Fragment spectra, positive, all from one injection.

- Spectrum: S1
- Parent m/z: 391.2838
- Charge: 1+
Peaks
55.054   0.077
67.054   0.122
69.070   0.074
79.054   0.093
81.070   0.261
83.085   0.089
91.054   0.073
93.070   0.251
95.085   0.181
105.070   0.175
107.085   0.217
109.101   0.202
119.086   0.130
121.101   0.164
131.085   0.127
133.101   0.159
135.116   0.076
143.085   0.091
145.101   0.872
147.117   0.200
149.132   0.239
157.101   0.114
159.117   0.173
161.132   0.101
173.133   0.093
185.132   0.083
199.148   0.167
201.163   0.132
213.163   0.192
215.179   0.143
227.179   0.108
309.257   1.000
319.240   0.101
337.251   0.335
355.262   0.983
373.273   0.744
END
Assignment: Neutral formula C24H38O4 ([M+H]+); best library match 12-Ketolithocholic acid, SMILES C(C)(CCC(=O)O)C1CCC2C3CCC4CC(O)CCC4(C)C3CC(=O)C12C. Belongs to Lipids and lipid-like molecules / Steroids and steroid derivatives. Elutes at 6.4 min.
Fragment ions: 373.273 C24H37O3+ loss of H2O | 355.262 C24H35O2+ loss of 2 H2O | 337.251 C24H33O+ loss of 3 H2O | 309.257 C23H33+ loss of CH6O4 | 227.179 C17H23+ | 215.179 C16H23+ | 213.163 C16H21+ | 201.163 C15H21+ | 199.148 C15H19+ | 185.132 C14H17+ | 173.133 C13H17+ | 161.132 C12H17+ | 159.117 C12H15+ | 157.101 C12H13+ | 149.132 C11H17+ | 147.117 C11H15+ | 145.101 C11H13+ | 143.085 C11H11+ | 135.116 C10H15+ | 133.101 C10H13+ | 131.085 C10H11+ | 121.101 C9H13+ | 119.086 C9H11+ | 109.101 C8H13+ | 107.085 C8H11+ | 105.070 C8H9+ | 95.085 C7H11+ | 93.070 C7H9+ | 91.054 C7H7+ | 81.070 C6H9+ | 79.054 C6H7+

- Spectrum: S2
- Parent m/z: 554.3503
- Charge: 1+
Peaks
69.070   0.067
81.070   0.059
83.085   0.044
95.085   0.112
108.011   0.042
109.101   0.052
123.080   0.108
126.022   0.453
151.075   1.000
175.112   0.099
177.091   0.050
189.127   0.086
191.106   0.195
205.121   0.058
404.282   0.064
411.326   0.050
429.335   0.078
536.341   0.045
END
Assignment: Likely formula C30H51NO6S ([M+H]+, ion C30H52NO6S+). Likely class: Prenol lipids. Estimated probability 0.97. Elutes at 6.5 min.
Structure candidates for C30H51NO6S [M+H]+, most likely first: Cc1c(O)cc2c(c1C)OC(C)(CCCC(C)CCCC(C)CCCC(C)C(=O)NCCS(=O)(=O)O)CC2 (in silico) (20%) | not listed (80%)
Fragment ions: 536.341 C30H50NO5S+ loss of H2O | 429.335 C28H45O3+ | 411.326 C28H43O2+ | 404.282 C21H42NO4S+ | 205.121 C13H17O2+ | 191.106 C12H15O2+ | 189.127 C13H17O+ | 177.091 C11H13O2+ | 175.112 C12H15O+ | 151.075 C9H11O2+ | 126.022 C2H8NO3S+ | 123.080 C8H11O+ | 109.101 C8H13+ | 108.011 C2H6NO2S+ | 95.085 C7H11+ | 83.085 C6H11+ | 81.070 C6H9+ | 69.070 C5H9+

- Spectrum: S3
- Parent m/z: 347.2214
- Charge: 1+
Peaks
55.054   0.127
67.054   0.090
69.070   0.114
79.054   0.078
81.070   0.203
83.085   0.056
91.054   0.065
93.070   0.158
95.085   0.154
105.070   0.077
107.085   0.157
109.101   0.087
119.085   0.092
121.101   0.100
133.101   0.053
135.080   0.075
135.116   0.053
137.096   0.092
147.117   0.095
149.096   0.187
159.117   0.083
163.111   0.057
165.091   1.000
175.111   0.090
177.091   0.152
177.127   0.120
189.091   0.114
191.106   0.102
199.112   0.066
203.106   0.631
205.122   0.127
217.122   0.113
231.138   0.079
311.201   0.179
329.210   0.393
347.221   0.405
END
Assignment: Likely formula C21H30O4 ([M+H]+, ion C21H31O4+). Estimated probability 0.95. Elutes at 6.5 min.
Structure candidates for C21H30O4 [M+H]+, most likely first: Cc1c(C)c2c(c(C)c1O)C=CC(C)(CCCC(C)CCC(=O)O)O2 (in silico) (13%) | not listed (87%)
Fragment ions: 347.221 C21H31O4+ (precursor) | 329.210 C21H29O3+ loss of H2O | 311.201 C21H27O2+ loss of 2 H2O | 231.138 C15H19O2+ | 217.122 C14H17O2+ | 205.122 C13H17O2+ | 203.106 C13H15O2+ | 199.112 C14H15O+ | 191.106 C12H15O2+ | 189.091 C12H13O2+ | 177.127 C12H17O+ | 177.091 C11H13O2+ | 175.111 C12H15O+ | 165.091 C10H13O2+ | 163.111 C11H15O+ | 159.117 C12H15+ | 149.096 C10H13O+ | 147.117 C11H15+ | 137.096 C9H13O+ | 135.116 C10H15+ | 135.080 C9H11O+ | 133.101 C10H13+ | 121.101 C9H13+ | 119.085 C9H11+ | 109.101 C8H13+ | 107.085 C8H11+ | 105.070 C8H9+ | 95.085 C7H11+ | 93.070 C7H9+ | 91.054 C7H7+ | 83.085 C6H11+ | 81.070 C6H9+ | 79.054 C6H7+ | 69.070 C5H9+ | 67.054 C5H7+ | 55.054 C4H7+

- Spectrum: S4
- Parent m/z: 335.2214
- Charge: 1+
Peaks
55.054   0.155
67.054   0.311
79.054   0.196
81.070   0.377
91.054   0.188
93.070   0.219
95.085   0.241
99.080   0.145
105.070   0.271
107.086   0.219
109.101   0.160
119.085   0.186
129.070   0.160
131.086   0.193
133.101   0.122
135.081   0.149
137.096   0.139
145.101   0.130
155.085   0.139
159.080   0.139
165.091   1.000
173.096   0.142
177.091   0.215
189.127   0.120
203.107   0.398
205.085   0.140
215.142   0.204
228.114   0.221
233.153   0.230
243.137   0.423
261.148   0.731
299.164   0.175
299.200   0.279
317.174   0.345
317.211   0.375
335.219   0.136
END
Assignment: Ion formula C20H31O4+; adduct and structure open. Estimated probability 1.00. Elutes at 6.5 min.
Fragment ions: 335.219 C20H31O4+ (precursor) | 317.211 C20H29O3+ loss of H2O | 299.200 C20H27O2+ loss of 2 H2O | 261.148 C16H21O3+ loss of C4H10O | 233.153 C15H21O2+ | 215.142 C15H19O+ | 205.085 C12H13O3+ | 203.107 C13H15O2+ | 189.127 C13H17O+ | 177.091 C11H13O2+ | 173.096 C12H13O+ | 165.091 C10H13O2+ | 159.080 C11H11O+ | 155.085 C12H11+ | 145.101 C11H13+ | 137.096 C9H13O+ | 135.081 C9H11O+ | 133.101 C10H13+ | 131.086 C10H11+ | 129.070 C10H9+ | 119.085 C9H11+ | 109.101 C8H13+ | 107.086 C8H11+ | 105.070 C8H9+ | 99.080 C6H11O+ | 95.085 C7H11+ | 93.070 C7H9+ | 91.054 C7H7+ | 81.070 C6H9+ | 79.054 C6H7+ | 67.054 C5H7+ | 55.054 C4H7+

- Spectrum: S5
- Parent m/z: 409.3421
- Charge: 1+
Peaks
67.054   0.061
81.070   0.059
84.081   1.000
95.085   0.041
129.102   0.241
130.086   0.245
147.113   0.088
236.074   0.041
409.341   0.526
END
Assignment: Likely formula C24H44N2O3 ([M+H]+, ion C24H45N2O3+). Likely class: Carboxylic acids and derivatives. Estimated probability 0.98. Elutes at 6.6 min.
Fragment ions: 409.341 C24H45N2O3+ (precursor) | 147.113 C6H15N2O2+ | 130.086 C6H12NO2+ | 129.102 C6H13N2O+ | 95.085 C7H11+ | 84.081 C5H10N+ | 81.070 C6H9+ | 67.054 C5H7+

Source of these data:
Sample origin: Mus musculus
MS platform: Q Exactive
Dataset: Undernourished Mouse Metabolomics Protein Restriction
Tags: mouse fecal metabolome, undernourished mice
Repository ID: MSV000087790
